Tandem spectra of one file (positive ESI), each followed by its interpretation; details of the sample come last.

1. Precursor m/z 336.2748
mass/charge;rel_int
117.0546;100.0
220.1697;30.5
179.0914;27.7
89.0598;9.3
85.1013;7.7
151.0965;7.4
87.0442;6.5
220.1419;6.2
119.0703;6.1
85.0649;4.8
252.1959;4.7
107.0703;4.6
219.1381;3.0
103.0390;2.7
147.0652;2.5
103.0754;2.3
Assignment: Ion formula C17H38NO5+; adduct and structure open. Retention time: 10.8 min.
Annotated peaks: 85.0649 = C5H9O+; 85.1013 = C6H13+; 87.0442 = C4H7O2+; 107.0703 = C4H11O3+; 117.0546 = C5H9O3+; 119.0703 = C5H11O3+; 151.0965 = C6H15O4+; 179.0914 = C7H15O5+; 220.1697 = C14H22NO+; 252.1959 = C15H26NO2+ loss of C2H12O3

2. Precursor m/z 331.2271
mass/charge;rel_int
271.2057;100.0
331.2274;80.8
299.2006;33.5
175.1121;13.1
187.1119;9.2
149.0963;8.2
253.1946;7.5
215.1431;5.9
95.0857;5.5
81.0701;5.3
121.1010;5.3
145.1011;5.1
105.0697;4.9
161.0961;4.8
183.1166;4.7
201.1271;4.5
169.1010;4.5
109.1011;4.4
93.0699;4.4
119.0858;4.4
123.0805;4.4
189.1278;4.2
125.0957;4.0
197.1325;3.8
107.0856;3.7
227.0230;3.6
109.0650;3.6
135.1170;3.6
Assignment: C21H31O3+; most likely C21H30O3 as [M+H]+. No structure assigned. Retention time: 10.9 min.
Annotated peaks: 81.0701 = C6H9+; 93.0699 = C7H9+; 95.0857 = C7H11+; 105.0697 = C8H9+; 109.1011 = C8H13+; 119.0858 = C9H11+; 121.1010 = C9H13+; 123.0805 = C8H11O+; 145.1011 = C11H13+; 149.0963 = C10H13O+; 161.0961 = C11H13O+; 169.1010 = C13H13+; 175.1121 = C12H15O+; 183.1166 = C14H15+; 187.1119 = C13H15O+; 189.1278 = C13H17O+; 201.1271 = C14H17O+; 215.1431 = C15H19O+; 253.1946 = C19H25+ loss of C2H6O3; 271.2057 = C19H27O+ loss of C2H4O2; 299.2006 = C20H27O2+ loss of CH4O; 331.2274 = C21H31O3+ precursor
Possible structures for C21H30O3 [M+H]+ (probability): 8% COC(=O)C1(C)CCCC2(C)C3CC4C(=O)CC3(C=C4C)CCC12; 8% COC(=O)C1(C)CCCC2(C)C1CCC1=CC(=O)C3(C)CCC12C3; 7% C=CC1(C)CCC2=C(CCC3C(C)(C(=O)OC)CCCC23C)C1=O; 77% other

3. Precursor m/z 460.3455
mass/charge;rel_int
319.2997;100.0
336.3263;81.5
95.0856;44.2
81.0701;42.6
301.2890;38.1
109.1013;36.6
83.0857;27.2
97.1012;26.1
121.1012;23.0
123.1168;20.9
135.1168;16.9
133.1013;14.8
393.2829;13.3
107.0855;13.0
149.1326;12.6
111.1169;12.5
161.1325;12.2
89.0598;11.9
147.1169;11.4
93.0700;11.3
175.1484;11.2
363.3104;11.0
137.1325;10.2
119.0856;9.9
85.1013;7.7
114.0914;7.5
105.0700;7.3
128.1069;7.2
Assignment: Best ion formula, uncertain: C25H50NO4S+. Retention time: 11.0 min.
Annotated peaks: 81.0701 = C6H9+; 83.0857 = C6H11+; 85.1013 = C6H13+; 93.0700 = C7H9+; 95.0856 = C7H11+; 97.1012 = C7H13+; 105.0700 = C8H9+; 107.0855 = C8H11+; 109.1013 = C8H13+; 111.1169 = C8H15+; 114.0914 = C6H12NO+; 119.0856 = C9H11+; 121.1012 = C9H13+; 123.1168 = C9H15+; 128.1069 = C7H14NO+; 133.1013 = C10H13+; 135.1168 = C10H15+; 137.1325 = C10H17+; 147.1169 = C11H15+; 149.1326 = C11H17+; 161.1325 = C12H17+; 175.1484 = C13H19+; 301.2890 = C22H37+; 319.2997 = C22H39O+; 336.3263 = C22H42NO+; 393.2829 = C24H41O2S+ loss of CH9NO2

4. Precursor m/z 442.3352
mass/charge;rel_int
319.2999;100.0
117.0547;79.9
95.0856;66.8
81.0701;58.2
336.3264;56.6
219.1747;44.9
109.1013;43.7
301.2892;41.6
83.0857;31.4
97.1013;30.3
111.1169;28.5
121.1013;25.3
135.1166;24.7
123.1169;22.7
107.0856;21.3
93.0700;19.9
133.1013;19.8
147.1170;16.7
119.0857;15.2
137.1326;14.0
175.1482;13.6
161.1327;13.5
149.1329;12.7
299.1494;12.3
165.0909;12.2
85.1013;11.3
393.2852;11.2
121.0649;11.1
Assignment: Best ion formula, uncertain: C25H48NO3S+. Another ion of the same compound would help confirm this. Retention time: 11.0 min.
Annotated peaks: 81.0701 = C6H9+; 83.0857 = C6H11+; 85.1013 = C6H13+; 93.0700 = C7H9+; 95.0856 = C7H11+; 97.1013 = C7H13+; 107.0856 = C8H11+; 109.1013 = C8H13+; 111.1169 = C8H15+; 117.0547 = C5H9O3+; 119.0857 = C9H11+; 121.0649 = C8H9O+; 121.1013 = C9H13+; 123.1169 = C9H15+; 133.1013 = C10H13+; 135.1166 = C10H15+; 137.1326 = C10H17+; 147.1170 = C11H15+; 149.1329 = C11H17+; 161.1327 = C12H17+; 165.0909 = C10H13O2+; 175.1482 = C13H19+; 219.1747 = C15H23O+; 301.2892 = C22H37+; 319.2999 = C22H39O+; 336.3264 = C22H42NO+

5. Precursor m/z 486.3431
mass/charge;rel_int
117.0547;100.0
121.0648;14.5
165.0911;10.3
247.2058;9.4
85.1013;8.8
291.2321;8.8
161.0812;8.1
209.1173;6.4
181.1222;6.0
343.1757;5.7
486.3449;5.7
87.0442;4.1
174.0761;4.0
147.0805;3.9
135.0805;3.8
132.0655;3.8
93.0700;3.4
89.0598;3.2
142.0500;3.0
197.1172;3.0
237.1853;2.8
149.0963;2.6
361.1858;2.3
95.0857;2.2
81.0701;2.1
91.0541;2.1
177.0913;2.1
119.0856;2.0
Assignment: Ion formula C26H48NO7+; adduct and structure open. Retention time: 11.0 min.
Annotated peaks: 85.1013 = C6H13+; 87.0442 = C4H7O2+; 117.0547 = C5H9O3+; 121.0648 = C8H9O+; 161.0812 = C7H13O4+; 165.0911 = C10H13O2+; 174.0761 = C7H12NO4+; 181.1222 = C11H17O2+; 209.1173 = C12H17O3+; 247.2058 = C17H27O+; 291.2321 = C19H31O2+; 343.1757 = C17H27O7+; 486.3449 = C26H48NO7+ precursor

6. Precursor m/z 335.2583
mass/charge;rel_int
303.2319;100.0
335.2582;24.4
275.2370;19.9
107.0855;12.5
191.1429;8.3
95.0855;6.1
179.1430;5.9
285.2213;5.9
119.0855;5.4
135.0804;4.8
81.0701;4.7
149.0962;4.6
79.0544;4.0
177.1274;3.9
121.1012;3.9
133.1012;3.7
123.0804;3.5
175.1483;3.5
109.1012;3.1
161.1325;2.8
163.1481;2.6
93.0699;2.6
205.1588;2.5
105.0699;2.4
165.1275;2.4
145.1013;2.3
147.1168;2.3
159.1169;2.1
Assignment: C21H35O3+; most likely C21H34O3 as [M+H]+. No structure assigned. Retention time: 11.0 min.
Annotated peaks: 81.0701 = C6H9+; 95.0855 = C7H11+; 107.0855 = C8H11+; 119.0855 = C9H11+; 135.0804 = C9H11O+; 149.0962 = C10H13O+; 179.1430 = C12H19O+; 191.1429 = C13H19O+; 275.2370 = C19H31O+ loss of C2H4O2; 285.2213 = C20H29O+ loss of CH6O2; 303.2319 = C20H31O2+ loss of CH4O; 335.2582 = C21H35O3+ precursor

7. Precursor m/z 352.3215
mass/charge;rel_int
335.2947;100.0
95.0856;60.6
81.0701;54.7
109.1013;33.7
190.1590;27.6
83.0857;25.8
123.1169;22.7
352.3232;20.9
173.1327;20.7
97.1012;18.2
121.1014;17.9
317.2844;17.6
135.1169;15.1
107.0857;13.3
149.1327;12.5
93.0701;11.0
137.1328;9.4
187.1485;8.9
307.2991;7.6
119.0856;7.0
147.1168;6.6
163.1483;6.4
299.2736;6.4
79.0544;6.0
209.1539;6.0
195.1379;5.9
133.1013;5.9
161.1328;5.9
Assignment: Ion formula C22H42NO2+; adduct and structure open. Retention time: 11.1 min.
Annotated peaks: 79.0544 = C6H7+; 81.0701 = C6H9+; 83.0857 = C6H11+; 93.0701 = C7H9+; 95.0856 = C7H11+; 97.1012 = C7H13+; 107.0857 = C8H11+; 109.1013 = C8H13+; 119.0856 = C9H11+; 121.1014 = C9H13+; 123.1169 = C9H15+; 133.1013 = C10H13+; 135.1169 = C10H15+; 137.1328 = C10H17+; 147.1168 = C11H15+; 149.1327 = C11H17+; 161.1328 = C12H17+; 163.1483 = C12H19+; 173.1327 = C13H17+; 187.1485 = C14H19+; 190.1590 = C13H20N+; 195.1379 = C12H19O2+; 209.1539 = C13H21O2+; 299.2736 = C22H35+ loss of 2 H2O + NH3; 307.2991 = C21H39O+ loss of CH3NO; 317.2844 = C22H37O+ loss of H2O + NH3; 335.2947 = C22H39O2+ loss of NH3; 352.3232 = C22H42NO2+ precursor

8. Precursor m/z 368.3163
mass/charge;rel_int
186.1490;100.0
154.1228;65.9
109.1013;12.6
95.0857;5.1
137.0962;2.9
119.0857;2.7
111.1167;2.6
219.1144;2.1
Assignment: C22H42NO3+; most likely C22H41NO3 as [M+H]+. No structure assigned. Retention time: 11.1 min.
Annotated peaks: 95.0857 = C7H11+; 109.1013 = C8H13+; 154.1228 = C9H16NO+; 186.1490 = C10H20NO2+

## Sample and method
Source given for the study: environmental samples
Acquired on: Q Exactive
Preparation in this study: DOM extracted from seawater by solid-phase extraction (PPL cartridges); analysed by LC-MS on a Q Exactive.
Sample: material: coral reef seawater dissolved organic matter; extract: solid-phase extraction (PPL); method: Q Exactive LC-MS; setting: coral reef
Project: DOM - Curacao Coral Reef
Accession: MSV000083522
